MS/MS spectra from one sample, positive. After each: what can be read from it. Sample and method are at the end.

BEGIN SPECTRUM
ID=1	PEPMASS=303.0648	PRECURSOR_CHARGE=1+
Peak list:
61.0110, 10 C2H5S+; 72.0809, 14 C4H10N+;
86.0970, 63 C5H12N+; 87.1004, 20;
89.0424, 46 C4H9S+; 140.0168, 17 C6H6NOS+ loss of C5H9NO5;
144.1022, 16; 158.0278, 13 C6H8NO2S+ loss of C5H7NO4;
158.1181, 16; 158.1374, 12;
180.1024, 12 C10H14NO2+ loss of CHNO4S; 185.0380, 100 C7H9N2O2S+ loss of C4H6O4;
186.0219, 59 C7H8NO3S+ loss of C4H7NO3; 186.1685, 13;
200.1844, 12; 214.0171, 15 C8H8NO4S+ loss of C3H7NO2;
214.1641, 9; 228.1792, 10;
243.0435, 14 C9H11N2O4S+ loss of C2H4O2; 257.0583, 50 C10H13N2O4S+ loss of CH2O2;
285.0539, 88 C11H13N2O5S+ loss of H2O; 303.0659, 34 C11H15N2O6S+ (precursor)
END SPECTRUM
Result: Ion C11H15N2O6S+, likely [M+H]+ of C11H14N2O6S; structure open. It comes off at 4.7 min. Collision energy 30.

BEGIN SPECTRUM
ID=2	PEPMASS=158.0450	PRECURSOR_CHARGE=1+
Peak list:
55.0182, 94 C3H3O+ loss of C3H5NO3; 58.0655, 54 C3H8N+ loss of C3O4;
72.0443, 79 C3H6NO+ loss of C3H2O3; 73.0284, 26 C3H5O2+ loss of C3H3NO2;
75.9885, 16; 86.0966, 20;
98.0603, 26; 102.0550, 38 C4H8NO2+ loss of C2O2;
102.0915, 74; 104.0345, 87 C3H6NO3+ loss of C3H2O;
112.1122, 29; 116.0342, 100 C4H6NO3+ loss of C2H2O;
140.0345, 38 C6H6NO3+ loss of H2O; 158.0454, 41 C6H8NO4+ (precursor)
END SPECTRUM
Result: Ion formula probably C6H8NO4+. It comes off at 4.7 min. Collision energy 30.

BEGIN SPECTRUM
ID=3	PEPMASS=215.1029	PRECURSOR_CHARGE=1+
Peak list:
70.0652, 10 C4H8N+ loss of C5H7NO4; 74.0601, 5 C3H8NO+ loss of C6H7NO3;
84.0449, 8 C4H6NO+ loss of C5H9NO3; 86.0605, 8 C4H8NO+ loss of C5H7NO3;
110.0603, 5 C6H8NO+ loss of C3H7NO3; 116.0710, 4;
130.0500, 81 C5H8NO3+ loss of C4H7NO; 156.0657, 4 C7H10NO3+ loss of C2H5NO;
173.0923, 100 C7H13N2O3+ loss of C2H2O; 197.0920, 12 C9H13N2O3+ loss of H2O;
215.1030, 59 C9H15N2O4+ (precursor)
END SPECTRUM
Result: The ion is C9H15N2O4+. It comes off at 4.7 min. Collision energy 30.

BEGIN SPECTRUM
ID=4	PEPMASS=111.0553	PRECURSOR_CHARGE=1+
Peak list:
56.0499, 2 C3H6N+ loss of C2HNO; 81.0450, 2;
82.0531, 37; 83.0609, 52 C4H7N2+ loss of CO;
111.0553, 100 C5H7N2O+ (precursor)
END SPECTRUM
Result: Ion C5H7N2O+, likely [M+H]+ of C5H6N2O; structure open. It comes off at 4.7 min. Collision energy 30.
Ranked candidates for C5H6N2O [M+H]+: Imidazole-4-acetaldehyde, O=CCc1c[nH]cn1, p=25% | other, p=75%

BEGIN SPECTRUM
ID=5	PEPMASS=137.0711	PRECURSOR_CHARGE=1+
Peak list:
78.0343, 1; 92.0499, 3 C6H6N+ loss of CH3NO;
94.0655, 13 C6H8N+ loss of HNCO; 96.0446, 1 C5H6NO+ loss of C2H3N;
108.0446, 1 C6H6NO+ loss of CH3N; 110.0599, 2 C6H8NO+ loss of HCN;
137.0711, 100 C7H9N2O+ (precursor)
END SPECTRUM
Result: Level 2: 1-Methylnicotinamide | C7H9N2O | [M]+ | C[n+]1cccc(C(N)=O)c1. It comes off at 4.7 min. Collision energy 30.

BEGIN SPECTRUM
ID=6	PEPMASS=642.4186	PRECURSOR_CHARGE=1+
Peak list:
72.0808, 10 C4H10N+; 86.0969, 100 C5H12N+;
101.0711, 11 C4H9N2O+; 118.0863, 11 C5H12NO2+;
131.1180, 10 C6H15N2O+; 157.1337, 27 C8H17N2O+;
182.1291, 9 C9H16N3O+; 183.1132, 11 C9H15N2O2+;
185.1286, 27 C9H17N2O2+; 200.1394, 9 C9H18N3O2+;
228.1343, 9 C10H18N3O3+; 242.1500, 36 C11H20N3O3+;
298.2128, 17 C15H28N3O3+; 327.2029, 12 C15H27N4O4+;
341.2190, 8 C16H29N4O4+; 345.2134, 18 C15H29N4O5+;
412.2560, 12 C19H34N5O5+; 426.2712, 28 C20H36N5O5+;
480.3190, 7 C24H42N5O5+ loss of C6H14N2O3; 497.3441, 11 C24H45N6O5+ loss of C6H11NO3;
508.3138, 8 C25H42N5O6+ loss of C5H14N2O2; 525.3399, 35 C25H45N6O6+ loss of C5H11NO2
END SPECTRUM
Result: Ion C30H56N7O8+, likely [M+H]+ of C30H55N7O8; structure open. Likely class: Carboxylic acids and derivatives. It comes off at 4.7 min. Collision energy 30.

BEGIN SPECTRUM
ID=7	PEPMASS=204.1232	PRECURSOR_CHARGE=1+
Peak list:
60.0810, 20 C3H10N+ loss of C6H8O4; 85.0289, 100 C4H5O2+ loss of C5H13NO2;
144.1020, 4; 145.0497, 17 C6H9O4+ loss of C3H9N;
204.1232, 59 C9H18NO4+ (precursor)
END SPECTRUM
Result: The ion is C9H18NO4+. It comes off at 4.7 min. Collision energy 30.

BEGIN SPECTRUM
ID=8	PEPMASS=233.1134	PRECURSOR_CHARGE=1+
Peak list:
56.0499, 9 C3H6N+ loss of C6H11NO5; 74.0601, 38 C3H8NO+ loss of C6H9NO4;
86.0605, 31 C4H8NO+ loss of C5H9NO4; 102.0551, 28 C4H8NO2+ loss of C5H9NO3;
114.0550, 27 C5H8NO2+ loss of C4H9NO3; 120.0656, 100 C4H10NO3+ loss of C5H7NO2;
130.0500, 20 C5H8NO3+ loss of C4H9NO2; 173.0923, 37;
197.0922, 4 C9H13N2O3+ loss of 2 H2O; 215.1029, 65 C9H15N2O4+ loss of H2O
END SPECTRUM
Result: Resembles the [M+H]+ spectrum of Glu-Thr (CC(O)C(N=C(O)C(N)CCC(=O)O)C(=O)O, m/z 249.1081); the precursor differs by -O. Ion C9H17N2O5+, neutral C9H16N2O5. The scaffold is a hypothesis. It comes off at 4.7 min. Collision energy 30.

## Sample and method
MS platform: Thermo Q Exactive HF hybrid Orbitrap
Run type: pooled QC
Sample metadata: material: Feces; chromatography: HILIC; XBridge BEH Amide (100 x 2.1mm,2.5um)
Dataset: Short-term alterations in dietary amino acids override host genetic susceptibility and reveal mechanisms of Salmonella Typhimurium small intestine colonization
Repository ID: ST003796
